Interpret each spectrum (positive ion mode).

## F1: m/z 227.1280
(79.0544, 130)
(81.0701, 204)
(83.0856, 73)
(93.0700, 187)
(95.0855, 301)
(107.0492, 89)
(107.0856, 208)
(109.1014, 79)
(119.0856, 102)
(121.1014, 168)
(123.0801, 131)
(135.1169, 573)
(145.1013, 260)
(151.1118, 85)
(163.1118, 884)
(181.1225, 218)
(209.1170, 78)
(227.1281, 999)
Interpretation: Likely formula C12H18O4 ([M+H]+, ion C12H19O4+). Confidence 0.89. RT = 2.8 min.
Assigned peaks: 79.0544 C6H7+ | 81.0701 C6H9+ | 83.0856 C6H11+ | 93.0700 C7H9+ | 95.0855 C7H11+ | 107.0492 C7H7O+ | 107.0856 C8H11+ | 109.1014 C8H13+ | 119.0856 C9H11+ | 121.1014 C9H13+ | 123.0801 C8H11O+ | 135.1169 C10H15+ | 145.1013 C11H13+ | 151.1118 C10H15O+ | 163.1118 C11H15O+ | 181.1225 C11H17O2+ | 209.1170 C12H17O3+ | 227.1281 precursor

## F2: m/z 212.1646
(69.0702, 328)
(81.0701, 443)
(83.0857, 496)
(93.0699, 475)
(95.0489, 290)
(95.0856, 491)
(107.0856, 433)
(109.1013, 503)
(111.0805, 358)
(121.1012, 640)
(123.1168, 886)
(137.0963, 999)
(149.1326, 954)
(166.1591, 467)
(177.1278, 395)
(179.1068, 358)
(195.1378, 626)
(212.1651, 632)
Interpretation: The ion is C12H22NO2+. Confidence 1.00. RT = 2.8 min.
Assigned peaks: 69.0702 C5H9+ | 81.0701 C6H9+ | 83.0857 C6H11+ | 93.0699 C7H9+ | 95.0489 C6H7O+ | 95.0856 C7H11+ | 107.0856 C8H11+ | 109.1013 C8H13+ | 111.0805 C7H11O+ | 121.1012 C9H13+ | 123.1168 C9H15+ | 137.0963 C9H13O+ | 149.1326 C11H17+ | 166.1591 C11H20N+ | 177.1278 C12H17O+ | 195.1378 C12H19O2+ | 212.1651 precursor

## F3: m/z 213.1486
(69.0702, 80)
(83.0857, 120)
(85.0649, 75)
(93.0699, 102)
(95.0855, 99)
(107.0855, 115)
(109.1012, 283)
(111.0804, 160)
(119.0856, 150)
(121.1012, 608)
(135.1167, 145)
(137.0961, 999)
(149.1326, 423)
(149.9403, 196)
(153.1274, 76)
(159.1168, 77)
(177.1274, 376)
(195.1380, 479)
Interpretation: Likely formula C12H20O3 ([M+H]+, ion C12H21O3+). Confidence 0.93. RT = 2.8 min.
Assigned peaks: 69.0702 C5H9+ | 83.0857 C6H11+ | 85.0649 C5H9O+ | 93.0699 C7H9+ | 95.0855 C7H11+ | 107.0855 C8H11+ | 109.1012 C8H13+ | 111.0804 C7H11O+ | 119.0856 C9H11+ | 121.1012 C9H13+ | 135.1167 C10H15+ | 137.0961 C9H13O+ | 149.1326 C11H17+ | 153.1274 C10H17O+ | 159.1168 C12H15+ | 177.1274 C12H17O+ | 195.1380 C12H19O2+

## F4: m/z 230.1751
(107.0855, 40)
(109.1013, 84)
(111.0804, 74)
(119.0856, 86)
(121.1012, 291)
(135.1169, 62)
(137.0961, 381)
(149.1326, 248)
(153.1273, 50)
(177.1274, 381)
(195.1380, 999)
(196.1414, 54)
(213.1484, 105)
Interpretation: Level 3: related to the [M+NH4]+ ion of 2-((1S)-1-Hydroxypentyl)-4-methoxy-2,3-dihydropyran-6-one, CCCCC(O)C1CC(OC)=CC(=O)O1, with +CH2 -O (-1.9793 Da). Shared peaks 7, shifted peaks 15. So [M+NH4]+ of C12H20O3. The formula is firmer than the structure. RT = 2.8 min.
Assigned peaks: 107.0855 C8H11+ | 109.1013 C8H13+ | 111.0804 C7H11O+ | 119.0856 C9H11+ | 121.1012 C9H13+ | 135.1169 C10H15+ | 137.0961 C9H13O+ | 149.1326 C11H17+ | 153.1273 C10H17O+ | 177.1274 C12H17O+ | 195.1380 C12H19O2+ | 213.1484 C12H21O3+

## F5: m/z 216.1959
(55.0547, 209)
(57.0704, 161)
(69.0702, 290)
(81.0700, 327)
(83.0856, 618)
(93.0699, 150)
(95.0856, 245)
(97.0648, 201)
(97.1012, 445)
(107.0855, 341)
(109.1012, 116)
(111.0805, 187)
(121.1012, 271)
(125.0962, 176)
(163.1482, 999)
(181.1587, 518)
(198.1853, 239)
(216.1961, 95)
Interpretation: The ion is C12H26NO2+. Confidence 1.00. RT = 2.8 min.
Assigned peaks: 55.0547 C4H7+ | 57.0704 C4H9+ | 69.0702 C5H9+ | 81.0700 C6H9+ | 83.0856 C6H11+ | 93.0699 C7H9+ | 95.0856 C7H11+ | 97.0648 C6H9O+ | 97.1012 C7H13+ | 107.0855 C8H11+ | 109.1012 C8H13+ | 111.0805 C7H11O+ | 121.1012 C9H13+ | 163.1482 C12H19+ | 181.1587 C12H21O+ | 198.1853 C12H24NO+ | 216.1961 precursor

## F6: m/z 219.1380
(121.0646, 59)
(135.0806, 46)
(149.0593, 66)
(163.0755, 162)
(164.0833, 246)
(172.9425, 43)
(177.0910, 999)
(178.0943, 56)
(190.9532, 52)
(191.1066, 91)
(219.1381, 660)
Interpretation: The ion is C14H19O2+. Confidence 0.99. RT = 2.9 min.
Assigned peaks: 121.0646 C8H9O+ | 135.0806 C9H11O+ | 149.0593 C9H9O2+ | 163.0755 C10H11O2+ | 164.0833 C10H12O2+• | 177.0910 C11H13O2+ | 191.1066 C12H15O2+ | 219.1381 precursor

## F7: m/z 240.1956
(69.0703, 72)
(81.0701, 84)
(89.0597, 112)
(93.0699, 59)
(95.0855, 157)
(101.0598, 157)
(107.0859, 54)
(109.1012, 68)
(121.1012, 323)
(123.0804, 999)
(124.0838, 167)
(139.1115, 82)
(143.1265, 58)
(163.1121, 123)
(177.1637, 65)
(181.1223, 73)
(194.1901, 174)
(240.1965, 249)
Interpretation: The ion is C14H26NO2+. Confidence 0.98. RT = 2.9 min.
Assigned peaks: 69.0703 C5H9+ | 81.0701 C6H9+ | 93.0699 C7H9+ | 95.0855 C7H11+ | 101.0598 C5H9O2+ | 107.0859 C8H11+ | 109.1012 C8H13+ | 121.1012 C9H13+ | 123.0804 C8H11O+ | 139.1115 C9H15O+ | 163.1121 C11H15O+ | 177.1637 C13H21+ | 181.1223 C11H17O2+ | 194.1901 C13H24N+ | 240.1965 precursor

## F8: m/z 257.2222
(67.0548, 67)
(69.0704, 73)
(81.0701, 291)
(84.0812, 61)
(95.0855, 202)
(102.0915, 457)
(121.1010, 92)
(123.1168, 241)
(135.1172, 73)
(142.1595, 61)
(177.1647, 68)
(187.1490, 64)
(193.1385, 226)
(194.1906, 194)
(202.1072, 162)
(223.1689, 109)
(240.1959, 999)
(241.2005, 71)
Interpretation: Tentative composition C14H29N2O2+. Confidence 0.63. RT = 2.9 min.
Assigned peaks: 67.0548 C5H7+ | 69.0704 C5H9+ | 81.0701 C6H9+ | 84.0812 C5H10N+ | 95.0855 C7H11+ | 102.0915 C5H12NO+ | 121.1010 C9H13+ | 123.1168 C9H15+ | 135.1172 C10H15+ | 142.1595 C9H20N+ | 177.1647 C13H21+ | 194.1906 C13H24N+ | 240.1959 C14H26NO2+

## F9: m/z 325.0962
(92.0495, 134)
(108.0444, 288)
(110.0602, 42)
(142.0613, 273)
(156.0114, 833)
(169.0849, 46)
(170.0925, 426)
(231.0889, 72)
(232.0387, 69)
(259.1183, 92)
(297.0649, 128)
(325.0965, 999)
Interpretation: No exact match. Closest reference: sulfacytine, CCn1ccc(NS(=O)(=O)c2ccc(N)cc2)nc1=O ([M+H]+ 295.0859), shifted by +30.0106 (+CH2O). 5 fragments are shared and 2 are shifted. So [M+H]+ of C13H16N4O4S. The formula is firmer than the structure. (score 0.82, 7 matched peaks). RT = 2.9 min.
Assigned peaks: 92.0495 C6H6N+ | 108.0444 C6H6NO+ | 110.0602 C6H8NO+ | 142.0613 C5H8N3O2+ | 156.0114 C6H6NO2S+ | 170.0925 C7H12N3O2+ | 325.0965 precursor

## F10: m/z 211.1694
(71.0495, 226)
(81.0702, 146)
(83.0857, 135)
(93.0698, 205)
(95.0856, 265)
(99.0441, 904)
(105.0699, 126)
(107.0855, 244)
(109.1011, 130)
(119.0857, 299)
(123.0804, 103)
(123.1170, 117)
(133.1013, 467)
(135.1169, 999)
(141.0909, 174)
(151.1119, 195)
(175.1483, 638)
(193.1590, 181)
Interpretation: Likely formula C13H22O2 ([M+H]+, ion C13H23O2+). Confidence 0.95. RT = 2.9 min.
Assigned peaks: 71.0495 C4H7O+ | 81.0702 C6H9+ | 83.0857 C6H11+ | 93.0698 C7H9+ | 95.0856 C7H11+ | 99.0441 C5H7O2+ | 105.0699 C8H9+ | 107.0855 C8H11+ | 109.1011 C8H13+ | 123.0804 C8H11O+ | 123.1170 C9H15+ | 133.1013 C10H13+ | 135.1169 C10H15+ | 141.0909 C8H13O2+ | 151.1119 C10H15O+ | 175.1483 C13H19+ | 193.1590 C13H21O+

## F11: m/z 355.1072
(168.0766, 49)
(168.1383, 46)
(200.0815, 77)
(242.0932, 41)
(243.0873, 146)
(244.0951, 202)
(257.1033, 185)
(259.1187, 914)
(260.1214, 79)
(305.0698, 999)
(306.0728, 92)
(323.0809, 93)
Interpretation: Likely formula C14H18N4O5S ([M+H]+, ion C14H19N4O5S+). Confidence 0.97. RT = 2.9 min.
Assigned peaks: 168.0766 C7H10N3O2+ | 200.0815 C11H10N3O+ | 242.0932 C13H12N3O2+ | 243.0873 C12H11N4O2+ | 244.0951 C12H12N4O2+• | 257.1033 C13H13N4O2+ | 259.1187 C13H15N4O2+ | 305.0698 C13H13N4O3S+ | 323.0809 C13H15N4O4S+

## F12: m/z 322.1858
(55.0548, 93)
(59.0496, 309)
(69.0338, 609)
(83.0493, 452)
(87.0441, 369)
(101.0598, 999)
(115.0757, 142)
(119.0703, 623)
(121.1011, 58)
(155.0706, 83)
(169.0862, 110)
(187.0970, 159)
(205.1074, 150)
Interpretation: Likely formula C14H24O7 ([M+NH4]+, ion C14H28NO7+). Confidence 0.99. RT = 3.0 min.
Possible structures for C14H24O7 [M+NH4]+ (probability): COC(=O)CC(C)OC(=O)CC(C)OC(=O)CC(C)OC 0.14 | CCC(CC(=O)OC(C)CC(=O)OC)OC(=O)CC(C)O (in silico) 0.03 | not listed 0.83
Assigned peaks: 55.0548 C4H7+ | 59.0496 C3H7O+ | 69.0338 C4H5O+ | 83.0493 C5H7O+ | 87.0441 C4H7O2+ | 101.0598 C5H9O2+ | 115.0757 C6H11O2+ | 119.0703 C5H11O3+ | 121.1011 C9H13+ | 155.0706 C8H11O3+ | 169.0862 C9H13O3+ | 187.0970 C9H15O4+ | 205.1074 C9H17O5+

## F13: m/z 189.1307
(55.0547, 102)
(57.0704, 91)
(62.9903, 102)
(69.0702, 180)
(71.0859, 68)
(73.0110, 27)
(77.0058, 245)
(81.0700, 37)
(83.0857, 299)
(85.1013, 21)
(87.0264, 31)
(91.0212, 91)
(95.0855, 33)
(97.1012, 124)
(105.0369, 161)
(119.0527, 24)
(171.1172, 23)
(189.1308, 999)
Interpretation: The ion is C10H21OS+. Confidence 1.00. RT = 3.0 min.
Assigned peaks: 55.0547 C4H7+ | 57.0704 C4H9+ | 62.9903 CH3OS+ | 69.0702 C5H9+ | 71.0859 C5H11+ | 73.0110 C3H5S+ | 77.0058 C2H5OS+ | 81.0700 C6H9+ | 83.0857 C6H11+ | 85.1013 C6H13+ | 87.0264 C4H7S+ | 91.0212 C3H7OS+ | 95.0855 C7H11+ | 97.1012 C7H13+ | 105.0369 C4H9OS+ | 119.0527 C5H11OS+ | 189.1308 precursor

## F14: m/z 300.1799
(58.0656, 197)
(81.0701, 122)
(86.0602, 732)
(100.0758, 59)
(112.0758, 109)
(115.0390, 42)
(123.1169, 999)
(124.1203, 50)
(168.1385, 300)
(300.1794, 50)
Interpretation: The ion is C15H26NO5+. Confidence 1.00. RT = 3.0 min.
Assigned peaks: 58.0656 C3H8N+ | 81.0701 C6H9+ | 86.0602 C4H8NO+ | 100.0758 C5H10NO+ | 112.0758 C6H10NO+ | 115.0390 C5H7O3+ | 123.1169 C9H15+ | 168.1385 C10H18NO+ | 300.1794 precursor

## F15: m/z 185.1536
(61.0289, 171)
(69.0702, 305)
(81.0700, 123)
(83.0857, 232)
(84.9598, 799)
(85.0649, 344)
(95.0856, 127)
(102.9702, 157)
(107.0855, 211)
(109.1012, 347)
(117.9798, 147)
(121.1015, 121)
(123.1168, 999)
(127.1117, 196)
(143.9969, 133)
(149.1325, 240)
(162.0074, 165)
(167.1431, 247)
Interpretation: Likely formula C11H20O2 ([M+H]+, ion C11H21O2+). Confidence 0.93. RT = 3.0 min.
Possible structures for C11H20O2 [M+H]+ (probability): undecane-2,9-dione, CCC(=O)CCCCCCC(C)=O 0.10 | CCC(=O)C1(C)CC(O)CC1(C)C 0.04 | not listed 0.86
Assigned peaks: 61.0289 C2H5O2+ | 69.0702 C5H9+ | 81.0700 C6H9+ | 83.0857 C6H11+ | 85.0649 C5H9O+ | 95.0856 C7H11+ | 107.0855 C8H11+ | 109.1012 C8H13+ | 121.1015 C9H13+ | 123.1168 C9H15+ | 127.1117 C8H15O+ | 149.1325 C11H17+ | 167.1431 C11H19O+

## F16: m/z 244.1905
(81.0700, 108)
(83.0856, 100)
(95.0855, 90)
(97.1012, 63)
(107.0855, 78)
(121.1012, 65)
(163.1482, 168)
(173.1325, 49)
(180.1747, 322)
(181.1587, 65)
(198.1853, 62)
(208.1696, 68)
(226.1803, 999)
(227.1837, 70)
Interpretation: Likely formula C13H25NO3 ([M+H]+, ion C13H26NO3+). Confidence 0.99. RT = 3.0 min.
Possible structures for C13H25NO3 [M+H]+ (probability): 13-amino-13-oxotridecanoic acid, NC(=O)CCCCCCCCCCCC(=O)O (in silico) 0.21 | not listed 0.79
Assigned peaks: 81.0700 C6H9+ | 83.0856 C6H11+ | 95.0855 C7H11+ | 97.1012 C7H13+ | 107.0855 C8H11+ | 121.1012 C9H13+ | 163.1482 C12H19+ | 173.1325 C13H17+ | 180.1747 C12H22N+ | 181.1587 C12H21O+ | 198.1853 C12H24NO+ | 208.1696 C13H22NO+ | 226.1803 C13H24NO2+

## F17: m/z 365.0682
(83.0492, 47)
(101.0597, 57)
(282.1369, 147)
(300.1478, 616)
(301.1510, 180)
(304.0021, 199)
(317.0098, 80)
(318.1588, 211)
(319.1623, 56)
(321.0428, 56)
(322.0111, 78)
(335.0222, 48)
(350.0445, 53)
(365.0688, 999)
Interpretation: No annotation. RT = 3.0 min

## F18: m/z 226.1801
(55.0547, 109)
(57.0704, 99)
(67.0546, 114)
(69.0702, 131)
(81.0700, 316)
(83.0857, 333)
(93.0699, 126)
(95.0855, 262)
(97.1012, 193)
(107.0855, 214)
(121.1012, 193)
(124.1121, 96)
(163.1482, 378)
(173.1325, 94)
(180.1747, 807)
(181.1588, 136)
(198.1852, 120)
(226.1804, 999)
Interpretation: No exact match. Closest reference: FA 13:1;O2 ([M+H-H2O]+ 227.1642), shifted by -0.9840 (+HN -O). 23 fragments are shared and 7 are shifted. Ion formula C13H24NO2+. Most simply O replaced by NH (such as acid to amide), position undetermined. The formula is firmer than the structure. Co-elutes with F16, which gives this ion as a fragment: possibly formed in the source. RT = 3.0 min.
Assigned peaks: 55.0547 C4H7+ | 57.0704 C4H9+ | 67.0546 C5H7+ | 69.0702 C5H9+ | 81.0700 C6H9+ | 83.0857 C6H11+ | 93.0699 C7H9+ | 95.0855 C7H11+ | 97.1012 C7H13+ | 107.0855 C8H11+ | 121.1012 C9H13+ | 124.1121 C8H14N+ | 163.1482 C12H19+ | 180.1747 C12H22N+ | 181.1588 C12H21O+ | 226.1804 precursor

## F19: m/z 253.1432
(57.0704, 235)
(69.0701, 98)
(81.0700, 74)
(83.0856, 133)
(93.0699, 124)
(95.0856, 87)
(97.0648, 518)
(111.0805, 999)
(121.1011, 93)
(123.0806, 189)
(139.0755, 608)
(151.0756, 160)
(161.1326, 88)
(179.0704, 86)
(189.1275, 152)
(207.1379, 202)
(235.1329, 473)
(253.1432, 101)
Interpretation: Likely formula C14H20O4 ([M+H]+, ion C14H21O4+). Confidence 0.96. RT = 3.1 min.
Assigned peaks: 57.0704 C4H9+ | 69.0701 C5H9+ | 81.0700 C6H9+ | 83.0856 C6H11+ | 93.0699 C7H9+ | 95.0856 C7H11+ | 97.0648 C6H9O+ | 111.0805 C7H11O+ | 121.1011 C9H13+ | 123.0806 C8H11O+ | 139.0755 C8H11O2+ | 151.0756 C9H11O2+ | 161.1326 C12H17+ | 179.0704 C10H11O3+ | 189.1275 C13H17O+ | 207.1379 C13H19O2+ | 235.1329 C14H19O3+ | 253.1432 precursor

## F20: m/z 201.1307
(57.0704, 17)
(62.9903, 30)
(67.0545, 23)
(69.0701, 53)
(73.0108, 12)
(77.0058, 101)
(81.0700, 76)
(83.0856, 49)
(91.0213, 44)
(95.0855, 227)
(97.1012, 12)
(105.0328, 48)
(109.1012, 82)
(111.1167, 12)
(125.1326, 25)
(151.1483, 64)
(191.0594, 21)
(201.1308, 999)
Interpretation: The ion is C11H21OS+. Confidence 0.99. RT = 3.1 min.
Assigned peaks: 57.0704 C4H9+ | 62.9903 CH3OS+ | 67.0545 C5H7+ | 69.0701 C5H9+ | 73.0108 C3H5S+ | 77.0058 C2H5OS+ | 81.0700 C6H9+ | 83.0856 C6H11+ | 91.0213 C3H7OS+ | 95.0855 C7H11+ | 97.1012 C7H13+ | 109.1012 C8H13+ | 111.1167 C8H15+ | 125.1326 C9H17+ | 151.1483 C11H19+ | 201.1308 precursor

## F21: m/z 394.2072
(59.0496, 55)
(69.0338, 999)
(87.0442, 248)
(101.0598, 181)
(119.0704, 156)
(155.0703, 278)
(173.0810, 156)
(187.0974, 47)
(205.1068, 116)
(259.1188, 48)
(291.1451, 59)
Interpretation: Likely formula C17H28O9 ([M+NH4]+, ion C17H32NO9+). Likely class: Carboxylic acids and derivatives. Confidence 0.97. RT = 3.1 min.
Possible structures for C17H28O9 [M+NH4]+ (probability): COC(=O)CC(C)OC(=O)CC(C)OC(=O)CC(C)OC(=O)CC(C)O (in silico) 0.18 | not listed 0.82
Assigned peaks: 59.0496 C3H7O+ | 69.0338 C4H5O+ | 87.0442 C4H7O2+ | 101.0598 C5H9O2+ | 119.0704 C5H11O3+ | 155.0703 C8H11O3+ | 173.0810 C8H13O4+ | 187.0974 C9H15O4+ | 205.1068 C9H17O5+ | 259.1188 C12H19O6+ | 291.1451 C13H23O7+

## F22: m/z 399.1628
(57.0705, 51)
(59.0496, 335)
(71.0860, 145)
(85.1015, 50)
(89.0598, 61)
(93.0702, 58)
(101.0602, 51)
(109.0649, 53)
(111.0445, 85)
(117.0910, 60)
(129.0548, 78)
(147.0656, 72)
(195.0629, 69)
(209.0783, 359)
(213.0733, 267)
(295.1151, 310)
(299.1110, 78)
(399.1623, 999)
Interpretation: Likely formula C17H28O9 ([M+Na]+, ion C17H28NaO9+). Likely class: Carboxylic acids and derivatives. Confidence 0.97. RT = 3.1 min.
Possible structures for C17H28O9 [M+Na]+ (probability): COC(=O)CC(C)OC(=O)CC(C)OC(=O)CC(C)OC(=O)CC(C)O (in silico) 0.16 | COC(C)CC(=O)OC(C)CC(=O)OC(C)CC(=O)OC(C)CC(=O)O (in silico) 0.03 | not listed 0.81
Assigned peaks: 57.0705 C4H9+ | 59.0496 C3H7O+ | 71.0860 C5H11+ | 85.1015 C6H13+ | 89.0598 C4H9O2+ | 93.0702 C7H9+ | 101.0602 C5H9O2+ | 109.0649 C7H9O+ | 111.0445 C6H7O2+ | 117.0910 C6H13O2+ | 129.0548 C6H9O3+ | 147.0656 C6H11O4+ | 195.0629 C8H12NaO4+ | 209.0783 C9H14NaO4+ | 213.0733 C8H14NaO5+ | 295.1151 C13H20NaO6+ | 399.1623 precursor

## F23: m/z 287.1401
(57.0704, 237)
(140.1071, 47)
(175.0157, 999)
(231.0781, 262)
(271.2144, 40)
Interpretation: Likely formula C14H23O4P ([M+H]+, ion C14H24O4P+). Confidence 0.95. RT = 3.1 min.
Possible structures for C14H23O4P [M+H]+ (probability): (2,4-ditert-butylphenyl) dihydrogen phosphate, CC(C)(C)c1ccc(OP(=O)(O)O)c(C(C)(C)C)c1 0.33 | (3,5-ditert-butylphenyl) dihydrogen phosphate, CC(C)(C)c1cc(OP(=O)(O)O)cc(C(C)(C)C)c1 0.05 | not listed 0.62
Assigned peaks: 57.0704 C4H9+ | 175.0157 C6H8O4P+ | 231.0781 C10H16O4P+

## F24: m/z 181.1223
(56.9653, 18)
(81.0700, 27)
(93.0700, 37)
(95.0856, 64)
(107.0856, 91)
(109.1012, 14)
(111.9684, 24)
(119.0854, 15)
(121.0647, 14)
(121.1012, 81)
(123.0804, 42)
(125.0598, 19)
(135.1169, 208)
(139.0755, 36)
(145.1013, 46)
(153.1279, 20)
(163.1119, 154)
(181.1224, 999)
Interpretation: C11H16O2, seen as [M+H]+. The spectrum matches Dihydroactinidiolide, CC1(C)CCCC2(C)OC(=O)C=C12 (MSI level 2). RT = 3.2 min.
Assigned peaks: 81.0700 C6H9+ | 93.0700 C7H9+ | 95.0856 C7H11+ | 107.0856 C8H11+ | 109.1012 C8H13+ | 119.0854 C9H11+ | 121.0647 C8H9O+ | 121.1012 C9H13+ | 123.0804 C8H11O+ | 125.0598 C7H9O2+ | 135.1169 C10H15+ | 139.0755 C8H11O2+ | 145.1013 C11H13+ | 153.1279 C10H17O+ | 163.1119 C11H15O+ | 181.1224 precursor

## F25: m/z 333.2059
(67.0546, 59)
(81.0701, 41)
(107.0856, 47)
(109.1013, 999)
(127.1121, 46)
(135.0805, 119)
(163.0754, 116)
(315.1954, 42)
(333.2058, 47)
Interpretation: The ion is C20H29O4+. Confidence 1.00. RT = 3.2 min.
Assigned peaks: 67.0546 C5H7+ | 81.0701 C6H9+ | 107.0856 C8H11+ | 109.1013 C8H13+ | 127.1121 C8H15O+ | 135.0805 C9H11O+ | 163.0754 C10H11O2+ | 315.1954 C20H27O3+ | 333.2058 precursor

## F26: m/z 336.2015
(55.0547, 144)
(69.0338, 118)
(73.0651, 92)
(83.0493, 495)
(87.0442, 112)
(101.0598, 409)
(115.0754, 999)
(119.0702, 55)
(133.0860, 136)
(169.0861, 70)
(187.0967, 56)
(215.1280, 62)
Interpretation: Likely formula C15H26O7 ([M+NH4]+, ion C15H30NO7+). Confidence 1.00. RT = 3.2 min.
Assigned peaks: 55.0547 C4H7+ | 69.0338 C4H5O+ | 73.0651 C4H9O+ | 83.0493 C5H7O+ | 87.0442 C4H7O2+ | 101.0598 C5H9O2+ | 115.0754 C6H11O2+ | 119.0702 C5H11O3+ | 133.0860 C6H13O3+ | 169.0861 C9H13O3+ | 187.0967 C9H15O4+ | 215.1280 C11H19O4+

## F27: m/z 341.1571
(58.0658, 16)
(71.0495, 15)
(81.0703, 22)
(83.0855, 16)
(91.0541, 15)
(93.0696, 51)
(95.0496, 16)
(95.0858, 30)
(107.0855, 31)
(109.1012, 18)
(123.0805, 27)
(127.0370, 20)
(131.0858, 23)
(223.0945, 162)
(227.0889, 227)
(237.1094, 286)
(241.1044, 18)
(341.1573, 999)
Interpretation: The ion is C15H26NaO7+. Confidence 0.95. RT = 3.2 min.
Assigned peaks: 71.0495 C4H7O+ | 81.0703 C6H9+ | 83.0855 C6H11+ | 91.0541 C7H7+ | 93.0696 C7H9+ | 95.0496 C6H7O+ | 95.0858 C7H11+ | 107.0855 C8H11+ | 109.1012 C8H13+ | 123.0805 C8H11O+ | 127.0370 C4H8NaO3+ | 131.0858 C10H11+ | 223.0945 C10H16NaO4+ | 227.0889 C9H16NaO5+ | 237.1094 C11H18NaO4+ | 241.1044 C10H18NaO5+ | 341.1573 precursor

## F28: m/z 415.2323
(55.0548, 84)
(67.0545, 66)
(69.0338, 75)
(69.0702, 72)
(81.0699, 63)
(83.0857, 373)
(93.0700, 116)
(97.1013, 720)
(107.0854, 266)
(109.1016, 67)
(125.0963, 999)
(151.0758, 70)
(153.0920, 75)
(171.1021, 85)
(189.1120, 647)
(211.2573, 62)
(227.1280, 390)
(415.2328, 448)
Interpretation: The ion is C21H35O8+. Confidence 0.94. RT = 3.2 min.
Assigned peaks: 55.0548 C4H7+ | 67.0545 C5H7+ | 69.0338 C4H5O+ | 69.0702 C5H9+ | 81.0699 C6H9+ | 83.0857 C6H11+ | 93.0700 C7H9+ | 97.1013 C7H13+ | 107.0854 C8H11+ | 109.1016 C8H13+ | 125.0963 C8H13O+ | 151.0758 C9H11O2+ | 153.0920 C9H13O2+ | 171.1021 C9H15O3+ | 189.1120 C9H17O4+ | 227.1280 C12H19O4+ | 415.2328 precursor

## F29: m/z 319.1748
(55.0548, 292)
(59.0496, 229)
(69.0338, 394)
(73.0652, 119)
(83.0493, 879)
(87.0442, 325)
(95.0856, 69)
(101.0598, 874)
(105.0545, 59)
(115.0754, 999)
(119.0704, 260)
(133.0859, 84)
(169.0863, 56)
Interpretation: Likely formula C15H26O7 ([M+H]+, ion C15H27O7+). Confidence 0.99. RT = 3.2 min.
Assigned peaks: 55.0548 C4H7+ | 59.0496 C3H7O+ | 69.0338 C4H5O+ | 73.0652 C4H9O+ | 83.0493 C5H7O+ | 87.0442 C4H7O2+ | 95.0856 C7H11+ | 101.0598 C5H9O2+ | 105.0545 C4H9O3+ | 115.0754 C6H11O2+ | 119.0704 C5H11O3+ | 133.0859 C6H13O3+ | 169.0863 C9H13O3+

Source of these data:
Source given for the study: environmental samples
Mass spectrometer: Q Exactive
Preparation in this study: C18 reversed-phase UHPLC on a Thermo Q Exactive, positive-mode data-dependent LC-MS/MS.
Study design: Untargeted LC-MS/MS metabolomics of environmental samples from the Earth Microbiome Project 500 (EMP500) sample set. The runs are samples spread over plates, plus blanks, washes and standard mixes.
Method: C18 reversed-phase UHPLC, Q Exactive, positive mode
Data set: EMP 500 Metabolomics
Tags: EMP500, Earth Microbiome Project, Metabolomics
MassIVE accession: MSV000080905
